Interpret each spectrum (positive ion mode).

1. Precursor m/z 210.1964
Peak: 96.0810 / 423 "C6H10N+ (loss of C6H14N2)"
Peak: 98.0965 / 2015 "C6H12N+ (loss of C6H12N2)"
Peak: 113.1074 / 1207 "C6H13N2+ (loss of C6H11N)"
Peak: 138.1278 / 4336 "C9H16N+ (loss of C3H8N2)"
Peak: 150.0919 / 362
Peak: 153.1386 / 10000 "C9H17N2+ (loss of C3H7N)"
Peak: 193.1698 / 778 "C12H21N2+ (loss of NH3)"
Peak: 210.1961 / 1990 "precursor"
Interpretation: C12H24N3+; most likely C12H23N3 as [M+H]+. No structure assigned. Eluted at 2473 s.

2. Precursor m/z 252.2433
Peak: 98.0965 / 511 "C6H12N+ (loss of C9H18N2)"
Peak: 138.1277 / 677 "C9H16N+ (loss of C6H14N2)"
Peak: 140.1434 / 10000 "C9H18N+ (loss of C6H12N2)"
Peak: 153.1385 / 4485 "C9H17N2+ (loss of C6H13N)"
Peak: 155.1542 / 395
Peak: 180.1745 / 1001 "C12H22N+ (loss of C3H8N2)"
Peak: 195.1853 / 1993 "C12H23N2+ (loss of C3H7N)"
Peak: 252.2438 / 1185 "precursor"
Interpretation: C15H30N3+; most likely C15H29N3 as [M+H]+. No structure assigned. Eluted at 2683 s.

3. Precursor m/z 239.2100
Peak: 98.0964 / 958 "C6H12N+ (loss of C8H15NO)"
Peak: 124.1121 / 1249 "C8H14N+ (loss of C6H13NO)"
Peak: 125.0960 / 1084 "C8H13O+ (loss of C6H14N2)"
Peak: 126.1277 / 622 "C8H16N+ (loss of C6H11NO)"
Peak: 127.1310 / 446
Peak: 138.1277 / 1001 "C9H16N+ (loss of C5H11NO)"
Peak: 139.1117 / 1450 "C9H15O+ (loss of C5H12N2)"
Peak: 164.1432 / 1110 "C11H18N+ (loss of C3H9NO)"
Peak: 178.1589 / 446 "C12H20N+ (loss of C2H7NO)"
Peak: 182.1537 / 6089 "C11H20NO+ (loss of C3H7N)"
Peak: 196.1693 / 1936 "C12H22NO+ (loss of C2H5N)"
Peak: 221.2009 / 1011 "C14H25N2+ (loss of H2O)"
Peak: 222.1850 / 2241 "C14H24NO+ (loss of NH3)"
Peak: 239.2115 / 10000 "precursor"
Interpretation: Ion formula C14H27N2O+; adduct and structure open. Eluted at 2691 s.

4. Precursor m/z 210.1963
Peak: 96.0810 / 863 "C6H10N+ (loss of C6H14N2)"
Peak: 98.0965 / 1812 "C6H12N+ (loss of C6H12N2)"
Peak: 113.1074 / 886 "C6H13N2+ (loss of C6H11N)"
Peak: 138.1277 / 3022 "C9H16N+ (loss of C3H8N2)"
Peak: 148.1121 / 401
Peak: 150.0913 / 425
Peak: 153.1386 / 10000 "C9H17N2+ (loss of C3H7N)"
Peak: 192.1381 / 321
Peak: 193.1696 / 851 "C12H21N2+ (loss of NH3)"
Peak: 210.1956 / 775 "precursor"
Interpretation: C12H24N3+; most likely C12H23N3 as [M+H]+. No structure assigned. Eluted at 2537 s.

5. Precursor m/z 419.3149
Peak: 95.0856 / 989 "C7H11+"
Peak: 97.1011 / 721 "C7H13+"
Peak: 107.0854 / 439 "C8H11+"
Peak: 109.1012 / 1552 "C8H13+"
Peak: 111.1166 / 538 "C8H15+"
Peak: 121.1013 / 463 "C9H13+"
Peak: 123.1169 / 1447 "C9H15+"
Peak: 125.0965 / 464 "C8H13O+"
Peak: 135.1164 / 470 "C10H15+"
Peak: 137.1324 / 753 "C10H17+"
Peak: 149.0233 / 10000 "C8H5O3+"
Peak: 149.1330 / 473 "C11H17+"
Peak: 151.1478 / 530 "C11H19+"
Peak: 387.3705 / 431
Interpretation: C26H43O4+; most likely C26H42O4 as [M+H]+. No structure assigned. Likely class: Benzene and substituted derivatives. Eluted at 2673 s.
Possible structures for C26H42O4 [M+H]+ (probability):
  Diisononyl phthalate, CC(C)CCCCCCOC(=O)c1ccccc1C(=O)OCCCCCCC(C)C: 24%
  2-(16-methylheptadecoxycarbonyl)benzoic acid, CC(C)CCCCCCCCCCCCCCCOC(=O)c1ccccc1C(=O)O: 7%
  2-octadecoxycarbonylbenzoic acid, CCCCCCCCCCCCCCCCCCOC(=O)c1ccccc1C(=O)O: 6%
  Octyl decyl phthalate, CCCCCCCCCCOC(=O)c1ccccc1C(=O)OCCCCCCCC: 4%
  bis(2,3-dimethylheptan-2-yl) benzene-1,2-dicarboxylate, CCCCC(C)C(C)(C)OC(=O)c1ccccc1C(=O)OC(C)(C)C(C)CCCC: 3%
  none of these: 56%

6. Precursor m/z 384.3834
Peak: 95.0856 / 307
Peak: 103.0754 / 2891 "C5H11O2+"
Peak: 163.1324 / 303
Peak: 272.2938 / 464 "C17H38NO+ (loss of C7H12O)"
Peak: 323.3307 / 10000 "C22H43O+ (loss of C2H7NO)"
Peak: 324.3621 / 900 "C22H46N+ (loss of C2H4O2)"
Peak: 338.3418 / 374
Peak: 356.3516 / 510 "C22H46NO2+ (loss of C2H4)"
Peak: 366.3726 / 4146 "C24H48NO+ (loss of H2O)"
Peak: 384.3843 / 4924 "precursor"
Interpretation: C24H50NO2+; most likely C24H49NO2 as [M+H]+. No structure assigned. Eluted at 2487 s.

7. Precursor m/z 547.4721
Peak: 93.0700 / 1046 "C7H9+"
Peak: 95.0857 / 4138 "C7H11+"
Peak: 97.1013 / 2671 "C7H13+"
Peak: 107.0855 / 1338 "C8H11+"
Peak: 109.1013 / 3330 "C8H13+"
Peak: 111.1170 / 1420 "C8H15+"
Peak: 121.1013 / 4922 "C9H13+"
Peak: 123.1169 / 2388 "C9H15+"
Peak: 135.1169 / 4177 "C10H15+"
Peak: 137.1325 / 1359 "C10H17+"
Peak: 149.1325 / 1979 "C11H17+"
Peak: 219.2108 / 1501 "C16H27+"
Peak: 237.2212 / 2612 "C16H29O+"
Peak: 547.4724 / 10000 "precursor"
Interpretation: C35H63O4+; most likely C35H64O5 as [M+H-H2O]+. No structure assigned. Likely class: Glycerolipids. Eluted at 2472 s.

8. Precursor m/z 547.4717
Peak: 91.0543 / 1683 "C7H7+"
Peak: 93.0700 / 3518 "C7H9+"
Peak: 95.0856 / 10000 "C7H11+"
Peak: 97.1012 / 4443 "C7H13+"
Peak: 107.0857 / 2328 "C8H11+"
Peak: 109.1012 / 6841 "C8H13+"
Peak: 111.1169 / 2314 "C8H15+"
Peak: 119.0857 / 2037 "C9H11+"
Peak: 121.1012 / 5347 "C9H13+"
Peak: 123.1169 / 3948 "C9H15+"
Peak: 135.1166 / 3828 "C10H15+"
Peak: 137.1326 / 1901 "C10H17+"
Peak: 149.1325 / 2260 "C11H17+"
Peak: 547.4694 / 1914 "precursor"
Interpretation: C35H63O4+; most likely C35H64O5 as [M+H-H2O]+. No structure assigned. Likely class: Glycerolipids. Eluted at 2641 s.

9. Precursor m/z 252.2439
Peak: 98.0965 / 479 "C6H12N+ (loss of C9H18N2)"
Peak: 138.1277 / 941 "C9H16N+ (loss of C6H14N2)"
Peak: 140.1434 / 10000 "C9H18N+ (loss of C6H12N2)"
Peak: 153.1386 / 4790 "C9H17N2+ (loss of C6H13N)"
Peak: 155.1541 / 538 "C9H19N2+ (loss of C6H11N)"
Peak: 180.1745 / 1400 "C12H22N+ (loss of C3H8N2)"
Peak: 195.1853 / 1779 "C12H23N2+ (loss of C3H7N)"
Peak: 252.2438 / 2297 "precursor"
Interpretation: C15H30N3+; most likely C15H29N3 as [M+H]+. No structure assigned. Eluted at 2748 s.

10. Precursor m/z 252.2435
Peak: 98.0965 / 519 "C6H12N+ (loss of C9H18N2)"
Peak: 138.1278 / 741 "C9H16N+ (loss of C6H14N2)"
Peak: 140.1434 / 10000 "C9H18N+ (loss of C6H12N2)"
Peak: 153.1386 / 4575 "C9H17N2+ (loss of C6H13N)"
Peak: 155.1543 / 413 "C9H19N2+ (loss of C6H11N)"
Peak: 180.1746 / 892 "C12H22N+ (loss of C3H8N2)"
Peak: 195.1853 / 1940 "C12H23N2+ (loss of C3H7N)"
Peak: 252.2439 / 1077 "precursor"
Interpretation: C15H30N3+; most likely C15H29N3 as [M+H]+. No structure assigned. Eluted at 2550 s.

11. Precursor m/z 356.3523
Peak: 286.0095 / 415
Peak: 294.3153 / 10000 "C20H40N+ (loss of C2H6O2)"
Peak: 310.3466 / 1547 "C21H44N+ (loss of CH2O2)"
Peak: 326.3414 / 578 "C21H44NO+ (loss of CH2O)"
Peak: 338.3415 / 4583 "C22H44NO+ (loss of H2O)"
Interpretation: C22H46NO2+; most likely C22H45NO2 as [M+H]+. No structure assigned. Eluted at 2775 s.

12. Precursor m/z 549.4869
Peak: 93.0699 / 540 "C7H9+"
Peak: 95.0856 / 4111 "C7H11+"
Peak: 97.1012 / 1854 "C7H13+"
Peak: 109.1012 / 2588 "C8H13+"
Peak: 111.1169 / 809 "C8H15+"
Peak: 121.1011 / 1863 "C9H13+"
Peak: 123.1168 / 1841 "C9H15+"
Peak: 135.1167 / 1863 "C10H15+"
Peak: 137.1322 / 1016 "C10H17+"
Peak: 149.1322 / 732 "C11H17+"
Peak: 219.2102 / 822 "C16H27+"
Peak: 237.2210 / 1779 "C16H29O+"
Peak: 239.2366 / 1194 "C16H31O+"
Peak: 549.4865 / 10000 "precursor"
Interpretation: C35H65O4+; most likely C35H66O5 as [M+H-H2O]+. No structure assigned. Likely class: Glycerolipids. Eluted at 2713 s.

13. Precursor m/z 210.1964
Peak: 96.0810 / 475 "C6H10N+ (loss of C6H14N2)"
Peak: 98.0965 / 2042 "C6H12N+ (loss of C6H12N2)"
Peak: 113.1073 / 1144 "C6H13N2+ (loss of C6H11N)"
Peak: 138.1277 / 4270 "C9H16N+ (loss of C3H8N2)"
Peak: 148.1123 / 349
Peak: 153.1386 / 10000 "C9H17N2+ (loss of C3H7N)"
Peak: 193.1698 / 901 "C12H21N2+ (loss of NH3)"
Peak: 210.1959 / 2281 "precursor"
Interpretation: C12H24N3+; most likely C12H23N3 as [M+H]+. No structure assigned. Eluted at 2666 s.

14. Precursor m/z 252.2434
Peak: 98.0965 / 531 "C6H12N+ (loss of C9H18N2)"
Peak: 138.1277 / 867 "C9H16N+ (loss of C6H14N2)"
Peak: 140.1434 / 10000 "C9H18N+ (loss of C6H12N2)"
Peak: 153.1386 / 4597 "C9H17N2+ (loss of C6H13N)"
Peak: 155.1542 / 581 "C9H19N2+ (loss of C6H11N)"
Peak: 180.1745 / 1351 "C12H22N+ (loss of C3H8N2)"
Peak: 195.1853 / 1865 "C12H23N2+ (loss of C3H7N)"
Peak: 252.2437 / 2281 "precursor"
Interpretation: C15H30N3+; most likely C15H29N3 as [M+H]+. No structure assigned. Eluted at 2474 s.

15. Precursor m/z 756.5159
Peak: 93.0700 / 893 "C7H9+"
Peak: 95.0856 / 2096 "C7H11+"
Peak: 97.1013 / 901 "C7H13+"
Peak: 109.1012 / 1245 "C8H13+"
Peak: 113.0961 / 1887 "C7H13O+"
Peak: 121.1012 / 1105 "C9H13+"
Peak: 135.1168 / 2299 "C10H15+"
Peak: 149.0961 / 1267 "C10H13O+"
Peak: 165.1274 / 2869 "C11H17O+"
Peak: 181.1224 / 926 "C11H17O2+"
Peak: 184.0732 / 10000 "C5H15NO4P+"
Peak: 339.2897 / 1488 "C21H39O3+"
Peak: 519.4042 / 1412 "C32H55O5+"
Peak: 615.4970 / 1660 "C39H67O5+ (loss of C2H8NO4P)"
Interpretation: Ion formula C41H75NO9P+; adduct and structure open. Likely class: Glycerophospholipids. Eluted at 2428 s.

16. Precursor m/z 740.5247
Peak: 95.0856 / 1665 "C7H11+"
Peak: 113.0961 / 3347 "C7H13O+"
Peak: 135.1168 / 1941 "C10H15+"
Peak: 149.0960 / 2122 "C10H13O+"
Peak: 165.1273 / 4341 "C11H17O+"
Peak: 255.1587 / 1692 "C14H23O4+"
Peak: 277.2164 / 1571 "C18H29O2+"
Peak: 292.2998 / 1515 "C20H38N+"
Peak: 339.2895 / 1575 "C21H39O3+"
Peak: 351.2529 / 7036 "C21H35O4+"
Peak: 388.3937 / 3101 "C27H50N+"
Peak: 390.2767 / 1770
Peak: 486.3704 / 10000 "C27H53NO4P+"
Peak: 599.5023 / 1743 "C39H67O4+ (loss of C2H8NO4P)"
Interpretation: Ion formula C41H75NO8P+; adduct and structure open. Likely class: Glycerophospholipids. Eluted at 2652 s.

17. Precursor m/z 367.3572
Peak: 95.0858 / 6112 "C7H11+"
Peak: 97.1013 / 8382 "C7H13+"
Peak: 107.0857 / 2521 "C8H11+"
Peak: 109.1012 / 9077 "C8H13+"
Peak: 111.1170 / 9452 "C8H15+"
Peak: 121.1015 / 3177 "C9H13+"
Peak: 123.1169 / 10000 "C9H15+"
Peak: 125.1326 / 2585 "C9H17+"
Peak: 137.1326 / 4926 "C10H17+"
Peak: 139.1120 / 3439 "C9H15O+"
Peak: 149.1322 / 2879 "C11H17+"
Peak: 151.1489 / 3910 "C11H19+"
Peak: 325.3642 / 3083
Peak: 349.3466 / 4891 "C24H45O+ (loss of H2O)"
Interpretation: C24H47O2+; most likely C24H46O2 as [M+H]+. No structure assigned. Eluted at 2487 s.

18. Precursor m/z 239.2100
Peak: 98.0965 / 452 "C6H12N+ (loss of C8H15NO)"
Peak: 124.1122 / 760 "C8H14N+ (loss of C6H13NO)"
Peak: 125.0961 / 427 "C8H13O+ (loss of C6H14N2)"
Peak: 126.1277 / 365 "C8H16N+ (loss of C6H11NO)"
Peak: 127.1311 / 245
Peak: 138.1277 / 565 "C9H16N+ (loss of C5H11NO)"
Peak: 139.1118 / 541 "C9H15O+ (loss of C5H12N2)"
Peak: 139.1231 / 255 "C8H15N2+ (loss of C6H12O)"
Peak: 164.1434 / 652 "C11H18N+ (loss of C3H9NO)"
Peak: 182.1539 / 3765 "C11H20NO+ (loss of C3H7N)"
Peak: 196.1695 / 1175 "C12H22NO+ (loss of C2H5N)"
Peak: 221.2014 / 879 "C14H25N2+ (loss of H2O)"
Peak: 222.1851 / 1458 "C14H24NO+ (loss of NH3)"
Peak: 239.2117 / 10000 "precursor"
Interpretation: Ion formula C14H27N2O+; adduct and structure open. Eluted at 2488 s.

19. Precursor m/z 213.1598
Peak: 96.0810 / 1115 "C6H10N+ (loss of C5H11NO2)"
Peak: 98.0966 / 7549 "C6H12N+ (loss of C5H9NO2)"
Peak: 100.1123 / 366
Peak: 112.1122 / 4666 "C7H14N+ (loss of C4H7NO2)"
Peak: 113.1073 / 323
Peak: 114.0915 / 486 "C6H12NO+ (loss of C5H9NO)"
Peak: 138.1278 / 2236 "C9H16N+ (loss of C2H5NO2)"
Peak: 153.1387 / 10000 "C9H17N2+ (loss of C2H4O2)"
Peak: 154.1225 / 317
Peak: 156.1385 / 363
Peak: 213.1594 / 3064 "precursor"
Interpretation: C11H21N2O2+; most likely C11H20N2O2 as [M+H]+. No structure assigned. Eluted at 2518 s.

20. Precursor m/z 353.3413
Peak: 95.0859 / 1788 "C7H11+"
Peak: 97.1013 / 1905 "C7H13+"
Peak: 109.1014 / 2081 "C8H13+"
Peak: 111.1170 / 1067 "C8H15+"
Peak: 121.1012 / 808 "C9H13+"
Peak: 123.1170 / 1629 "C9H15+"
Peak: 136.0001 / 480
Peak: 137.1325 / 983 "C10H17+"
Peak: 149.1329 / 1068 "C11H17+"
Peak: 151.1484 / 957 "C11H19+"
Peak: 206.0523 / 497
Peak: 285.2788 / 10000 "C18H37O2+ (loss of C5H8)"
Peak: 295.3010 / 535 "C20H39O+ (loss of C3H6O)"
Peak: 335.3306 / 571 "C23H43O+ (loss of H2O)"
Interpretation: C23H45O2+; most likely C23H44O2 as [M+H]+. No structure assigned. Eluted at 2733 s.

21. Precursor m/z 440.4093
Peak: 123.1170 / 373 "C9H15+"
Peak: 283.2635 / 1940 "C18H35O2+ (loss of C9H19NO)"
Peak: 300.2901 / 2106 "C18H38NO2+ (loss of C9H16O)"
Peak: 340.3215 / 8862 "C21H42NO2+ (loss of C6H12O)"
Peak: 384.3476 / 403 "C23H46NO3+ (loss of C4H8)"
Peak: 440.4099 / 10000 "precursor"
Interpretation: C27H54NO3+; most likely C27H53NO3 as [M+H]+. No structure assigned. Eluted at 2736 s.
Possible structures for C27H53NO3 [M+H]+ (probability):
  CCCCCCCCCCCCCCCC(=O)OCCN1C(C)(C)CC(O)CC1(C)C (in silico): 20%
  none of these: 80%

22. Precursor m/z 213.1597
Peak: 96.0810 / 695 "C6H10N+ (loss of C5H11NO2)"
Peak: 98.0966 / 4995 "C6H12N+ (loss of C5H9NO2)"
Peak: 112.1123 / 3955 "C7H14N+ (loss of C4H7NO2)"
Peak: 113.1074 / 302
Peak: 114.0915 / 306
Peak: 138.1278 / 2173 "C9H16N+ (loss of C2H5NO2)"
Peak: 153.1387 / 10000 "C9H17N2+ (loss of C2H4O2)"
Peak: 213.1597 / 7012 "precursor"
Interpretation: C11H21N2O2+; most likely C11H20N2O2 as [M+H]+. No structure assigned. Eluted at 2581 s.

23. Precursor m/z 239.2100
Peak: 98.0965 / 400 "C6H12N+ (loss of C8H15NO)"
Peak: 124.1121 / 767 "C8H14N+ (loss of C6H13NO)"
Peak: 125.0960 / 429 "C8H13O+ (loss of C6H14N2)"
Peak: 126.1276 / 362 "C8H16N+ (loss of C6H11NO)"
Peak: 127.1310 / 287
Peak: 138.1276 / 528 "C9H16N+ (loss of C5H11NO)"
Peak: 139.1117 / 503 "C9H15O+ (loss of C5H12N2)"
Peak: 139.1229 / 304 "C8H15N2+ (loss of C6H12O)"
Peak: 164.1432 / 624 "C11H18N+ (loss of C3H9NO)"
Peak: 182.1537 / 3679 "C11H20NO+ (loss of C3H7N)"
Peak: 196.1694 / 1252 "C12H22NO+ (loss of C2H5N)"
Peak: 221.2011 / 934 "C14H25N2+ (loss of H2O)"
Peak: 222.1849 / 1371 "C14H24NO+ (loss of NH3)"
Peak: 239.2115 / 10000 "precursor"
Interpretation: Ion formula C14H27N2O+; adduct and structure open. Eluted at 2619 s.

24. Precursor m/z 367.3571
Peak: 95.0857 / 8362 "C7H11+"
Peak: 97.1013 / 10000 "C7H13+"
Peak: 99.0802 / 2707 "C6H11O+"
Peak: 109.1013 / 9634 "C8H13+"
Peak: 111.1168 / 9981 "C8H15+"
Peak: 121.1006 / 2728 "C9H13+"
Peak: 123.1168 / 9221 "C9H15+"
Peak: 125.1326 / 3261 "C9H17+"
Peak: 135.1168 / 3329 "C10H15+"
Peak: 137.1321 / 4613 "C10H17+"
Peak: 149.1324 / 3549 "C11H17+"
Peak: 151.1478 / 3394 "C11H19+"
Peak: 311.1638 / 4603
Peak: 349.3464 / 5742 "C24H45O+ (loss of H2O)"
Interpretation: [M+H]+ of FA 24:1, C24H46O2. Eluted at 2562 s.

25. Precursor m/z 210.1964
Peak: 96.0809 / 387
Peak: 98.0965 / 1627 "C6H12N+ (loss of C6H12N2)"
Peak: 113.1073 / 1108 "C6H13N2+ (loss of C6H11N)"
Peak: 138.1277 / 4338 "C9H16N+ (loss of C3H8N2)"
Peak: 148.1122 / 361
Peak: 153.1386 / 10000 "C9H17N2+ (loss of C3H7N)"
Peak: 193.1696 / 1014 "C12H21N2+ (loss of NH3)"
Peak: 210.1959 / 1981 "precursor"
Interpretation: C12H24N3+; most likely C12H23N3 as [M+H]+. No structure assigned. Eluted at 2603 s.

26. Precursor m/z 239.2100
Peak: 98.0966 / 362 "C6H12N+ (loss of C8H15NO)"
Peak: 124.1122 / 669 "C8H14N+ (loss of C6H13NO)"
Peak: 125.0962 / 308 "C8H13O+ (loss of C6H14N2)"
Peak: 126.1279 / 304 "C8H16N+ (loss of C6H11NO)"
Peak: 127.1311 / 219
Peak: 138.1278 / 486 "C9H16N+ (loss of C5H11NO)"
Peak: 139.1117 / 410 "C9H15O+ (loss of C5H12N2)"
Peak: 139.1232 / 207 "C8H15N2+ (loss of C6H12O)"
Peak: 164.1435 / 593 "C11H18N+ (loss of C3H9NO)"
Peak: 182.1539 / 3049 "C11H20NO+ (loss of C3H7N)"
Peak: 196.1695 / 958 "C12H22NO+ (loss of C2H5N)"
Peak: 221.2013 / 908 "C14H25N2+ (loss of H2O)"
Peak: 222.1852 / 1198 "C14H24NO+ (loss of NH3)"
Peak: 239.2118 / 10000 "precursor"
Interpretation: Ion formula C14H27N2O+; adduct and structure open. Eluted at 2555 s.

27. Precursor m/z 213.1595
Peak: 96.0810 / 814 "C6H10N+ (loss of C5H11NO2)"
Peak: 98.0966 / 5669 "C6H12N+ (loss of C5H9NO2)"
Peak: 112.1123 / 4268 "C7H14N+ (loss of C4H7NO2)"
Peak: 114.0916 / 368
Peak: 138.1279 / 2177 "C9H16N+ (loss of C2H5NO2)"
Peak: 153.1387 / 10000 "C9H17N2+ (loss of C2H4O2)"
Peak: 213.1596 / 5024 "precursor"
Interpretation: C11H21N2O2+; most likely C11H20N2O2 as [M+H]+. No structure assigned. Eluted at 2459 s.

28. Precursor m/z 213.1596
Peak: 96.0810 / 704 "C6H10N+ (loss of C5H11NO2)"
Peak: 98.0966 / 5308 "C6H12N+ (loss of C5H9NO2)"
Peak: 112.1122 / 4360 "C7H14N+ (loss of C4H7NO2)"
Peak: 113.1073 / 321
Peak: 114.0915 / 306
Peak: 138.1278 / 2299 "C9H16N+ (loss of C2H5NO2)"
Peak: 153.1387 / 10000 "C9H17N2+ (loss of C2H4O2)"
Peak: 213.1596 / 7627 "precursor"
Interpretation: C11H21N2O2+; most likely C11H20N2O2 as [M+H]+. No structure assigned. Eluted at 2647 s.

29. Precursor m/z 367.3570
Peak: 95.0855 / 7554 "C7H11+"
Peak: 97.1012 / 5821 "C7H13+"
Peak: 99.0806 / 2719 "C6H11O+"
Peak: 109.1012 / 10000 "C8H13+"
Peak: 111.1170 / 5397 "C8H15+"
Peak: 123.1169 / 7120 "C9H15+"
Peak: 125.1322 / 2316 "C9H17+"
Peak: 135.1170 / 2307 "C10H15+"
Peak: 137.1324 / 3754 "C10H17+"
Peak: 149.1324 / 2744 "C11H17+"
Peak: 151.1482 / 2906 "C11H19+"
Peak: 163.1477 / 2161 "C12H19+"
Peak: 311.1632 / 1949
Peak: 349.3483 / 3666 "C24H45O+ (loss of H2O)"
Interpretation: C24H47O2+; most likely C24H46O2 as [M+H]+. No structure assigned. Eluted at 2430 s.

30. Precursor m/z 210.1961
Peak: 96.0808 / 660 "C6H10N+ (loss of C6H14N2)"
Peak: 98.0964 / 1576 "C6H12N+ (loss of C6H12N2)"
Peak: 113.1073 / 828 "C6H13N2+ (loss of C6H11N)"
Peak: 138.1276 / 2910 "C9H16N+ (loss of C3H8N2)"
Peak: 148.1120 / 400
Peak: 150.0912 / 395
Peak: 153.1384 / 10000 "C9H17N2+ (loss of C3H7N)"
Peak: 193.1695 / 885 "C12H21N2+ (loss of NH3)"
Peak: 210.1952 / 828 "precursor"
Interpretation: C12H24N3+; most likely C12H23N3 as [M+H]+. No structure assigned. Eluted at 2730 s.

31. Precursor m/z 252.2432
Peak: 98.0965 / 413 "C6H12N+ (loss of C9H18N2)"
Peak: 138.1277 / 900 "C9H16N+ (loss of C6H14N2)"
Peak: 140.1434 / 10000 "C9H18N+ (loss of C6H12N2)"
Peak: 153.1385 / 4587 "C9H17N2+ (loss of C6H13N)"
Peak: 155.1541 / 452 "C9H19N2+ (loss of C6H11N)"
Peak: 180.1745 / 1354 "C12H22N+ (loss of C3H8N2)"
Peak: 195.1853 / 1761 "C12H23N2+ (loss of C3H7N)"
Peak: 252.2437 / 2294 "precursor"
Interpretation: C15H30N3+; most likely C15H29N3 as [M+H]+. No structure assigned. Eluted at 2617 s.

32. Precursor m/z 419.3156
Peak: 95.0858 / 625 "C7H11+"
Peak: 97.1013 / 306
Peak: 109.1012 / 936 "C8H13+"
Peak: 121.0285 / 882 "C7H5O2+"
Peak: 121.1011 / 357
Peak: 123.1169 / 786 "C9H15+"
Peak: 149.0234 / 10000 "C8H5O3+"
Peak: 149.0596 / 4297 "C9H9O2+"
Peak: 179.1065 / 447 "C11H15O2+"
Interpretation: C26H43O4+; most likely C26H42O4 as [M+H]+. No structure assigned. Likely class: Benzene and substituted derivatives. Eluted at 2605 s.
Possible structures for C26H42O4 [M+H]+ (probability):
  Diisononyl phthalate, CC(C)CCCCCCOC(=O)c1ccccc1C(=O)OCCCCCCC(C)C: 24%
  2-(16-methylheptadecoxycarbonyl)benzoic acid, CC(C)CCCCCCCCCCCCCCCOC(=O)c1ccccc1C(=O)O: 7%
  2-octadecoxycarbonylbenzoic acid, CCCCCCCCCCCCCCCCCCOC(=O)c1ccccc1C(=O)O: 6%
  Octyl decyl phthalate, CCCCCCCCCCOC(=O)c1ccccc1C(=O)OCCCCCCCC: 4%
  bis(2,3-dimethylheptan-2-yl) benzene-1,2-dicarboxylate, CCCCC(C)C(C)(C)OC(=O)c1ccccc1C(=O)OC(C)(C)C(C)CCCC: 3%
  none of these: 56%

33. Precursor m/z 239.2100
Peak: 98.0965 / 956 "C6H12N+ (loss of C8H15NO)"
Peak: 124.1121 / 1305 "C8H14N+ (loss of C6H13NO)"
Peak: 125.0961 / 955 "C8H13O+ (loss of C6H14N2)"
Peak: 126.1278 / 625 "C8H16N+ (loss of C6H11NO)"
Peak: 138.1277 / 883 "C9H16N+ (loss of C5H11NO)"
Peak: 139.1117 / 1241 "C9H15O+ (loss of C5H12N2)"
Peak: 139.1230 / 400 "C8H15N2+ (loss of C6H12O)"
Peak: 164.1433 / 1066 "C11H18N+ (loss of C3H9NO)"
Peak: 178.1589 / 416 "C12H20N+ (loss of C2H7NO)"
Peak: 182.1537 / 6011 "C11H20NO+ (loss of C3H7N)"
Peak: 196.1693 / 1735 "C12H22NO+ (loss of C2H5N)"
Peak: 221.2012 / 999 "C14H25N2+ (loss of H2O)"
Peak: 222.1850 / 2056 "C14H24NO+ (loss of NH3)"
Peak: 239.2115 / 10000 "precursor"
Interpretation: Ion formula C14H27N2O+; adduct and structure open. Eluted at 2780 s.

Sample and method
Organism or sample type: Homo sapiens
MS platform: LTQ Orbitrap Velos
This injection: method: lipidomics LC-MS/MS positive mode, HSS T3 column, LTQ Orbitrap Velos; treatment: mock infection; time: 12 h; material: primary human airway epithelial cells
Data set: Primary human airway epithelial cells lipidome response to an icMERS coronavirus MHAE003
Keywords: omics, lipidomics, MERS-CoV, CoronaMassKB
